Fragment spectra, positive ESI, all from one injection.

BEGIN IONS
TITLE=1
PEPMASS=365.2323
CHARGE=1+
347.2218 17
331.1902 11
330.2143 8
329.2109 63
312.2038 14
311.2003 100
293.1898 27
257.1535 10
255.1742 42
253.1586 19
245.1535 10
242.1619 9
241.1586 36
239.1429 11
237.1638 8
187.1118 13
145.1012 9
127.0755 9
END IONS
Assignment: The ion is C21H33O5+. (p = 0.98). RT = 29.9 min.
Assigned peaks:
  m/z 127.0755 C7H11O2+
  m/z 145.1012 C11H13+
  m/z 187.1118 C13H15O+
  m/z 237.1638 C18H21+
  m/z 245.1535 C16H21O2+
  m/z 253.1586 C18H21O+
  m/z 255.1742 C18H23O+
  m/z 293.1898 C21H25O+ (loss of H8O4)
  m/z 311.2003 C21H27O2+ (loss of 3 H2O)
  m/z 329.2109 C21H29O3+ (loss of 2 H2O)
  m/z 331.1902 C20H27O4+ (loss of CH6O)
  m/z 347.2218 C21H31O4+ (loss of H2O)

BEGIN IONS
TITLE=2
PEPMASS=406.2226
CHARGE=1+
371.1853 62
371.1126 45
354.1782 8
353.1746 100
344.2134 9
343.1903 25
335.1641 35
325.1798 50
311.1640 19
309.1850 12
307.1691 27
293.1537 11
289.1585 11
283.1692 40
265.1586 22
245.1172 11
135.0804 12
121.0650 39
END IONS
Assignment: Ion C22H32NO6+, likely [M+NH4]+ of C22H28O6; structure open. (p = 0.98). RT = 29.8 min.
Assigned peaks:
  m/z 121.0650 C8H9O+
  m/z 135.0804 C9H11O+
  m/z 245.1172 C15H17O3+
  m/z 265.1586 C19H21O+
  m/z 283.1692 C19H23O2+
  m/z 289.1585 C21H21O+
  m/z 293.1537 C20H21O2+
  m/z 307.1691 C21H23O2+ (loss of CH9NO4)
  m/z 309.1850 C21H25O2+ (loss of CH7NO4)
  m/z 311.1640 C20H23O3+ (loss of C2H9NO3)
  m/z 325.1798 C21H25O3+ (loss of CH7NO3)
  m/z 335.1641 C22H23O3+ (loss of H9NO3)
  m/z 343.1903 C21H27O4+ (loss of CH5NO2)
  m/z 353.1746 C22H25O4+ (loss of 2 H2O + NH3)
  m/z 371.1853 C22H27O5+ (loss of H2O + NH3)

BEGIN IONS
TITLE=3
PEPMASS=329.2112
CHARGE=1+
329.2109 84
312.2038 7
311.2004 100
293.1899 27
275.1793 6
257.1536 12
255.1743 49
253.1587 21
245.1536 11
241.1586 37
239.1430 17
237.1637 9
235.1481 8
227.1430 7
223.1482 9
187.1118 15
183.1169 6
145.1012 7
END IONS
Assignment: The ion is C21H29O3+. (p = 1.00). RT = 29.9 min.
Assigned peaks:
  m/z 145.1012 C11H13+
  m/z 183.1169 C14H15+
  m/z 187.1118 C13H15O+
  m/z 223.1482 C17H19+
  m/z 227.1430 C16H19O+
  m/z 235.1481 C18H19+ (loss of C3H10O3)
  m/z 237.1637 C18H21+ (loss of C3H8O3)
  m/z 239.1430 C17H19O+ (loss of C4H10O2)
  m/z 241.1586 C17H21O+ (loss of C4H8O2)
  m/z 245.1536 C16H21O2+ (loss of C5H8O)
  m/z 253.1587 C18H21O+ (loss of C3H8O2)
  m/z 255.1743 C18H23O+ (loss of C3H6O2)
  m/z 257.1536 C17H21O2+ (loss of C4H8O)
  m/z 275.1793 C21H23+ (loss of 3 H2O)
  m/z 293.1899 C21H25O+ (loss of 2 H2O)
  m/z 311.2004 C21H27O2+ (loss of H2O)
  m/z 329.2109 C21H29O3+ (precursor)

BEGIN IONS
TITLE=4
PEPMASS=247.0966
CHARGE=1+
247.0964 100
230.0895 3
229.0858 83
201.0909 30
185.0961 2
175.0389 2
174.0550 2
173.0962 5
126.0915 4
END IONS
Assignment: The ion is C14H15O4+. (p = 1.00). RT = 29.9 min.
Assigned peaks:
  m/z 173.0962 C12H13O+ (loss of C2H2O3)
  m/z 201.0909 C13H13O2+ (loss of CH2O2)
  m/z 229.0858 C14H13O3+ (loss of H2O)
  m/z 247.0964 C14H15O4+ (precursor)

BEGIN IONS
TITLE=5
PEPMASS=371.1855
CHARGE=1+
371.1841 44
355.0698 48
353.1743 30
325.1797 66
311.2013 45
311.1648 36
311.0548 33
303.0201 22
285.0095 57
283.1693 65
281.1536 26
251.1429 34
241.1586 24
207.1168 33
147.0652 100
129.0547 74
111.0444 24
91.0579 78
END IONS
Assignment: The ion is C22H27O5+. (p = 0.99). RT = 30.0 min.
Assigned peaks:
  m/z 111.0444 C6H7O2+
  m/z 129.0547 C6H9O3+
  m/z 147.0652 C6H11O4+
  m/z 207.1168 C16H15+
  m/z 241.1586 C17H21O+
  m/z 251.1429 C18H19O+
  m/z 281.1536 C19H21O2+ (loss of C3H6O3)
  m/z 283.1693 C19H23O2+ (loss of C3H4O3)
  m/z 311.1648 C20H23O3+ (loss of C2H4O2)
  m/z 325.1797 C21H25O3+ (loss of CH2O2)
  m/z 353.1743 C22H25O4+ (loss of H2O)
  m/z 371.1841 C22H27O5+ (precursor)

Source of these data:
Sample origin: Aspergillus nidulans
Acquired on: Q Exactive
Preparation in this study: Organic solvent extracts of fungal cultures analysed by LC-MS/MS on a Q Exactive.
Genotype: wild type
Extract: organic solvent extract
Strain: FGSC A4
Project: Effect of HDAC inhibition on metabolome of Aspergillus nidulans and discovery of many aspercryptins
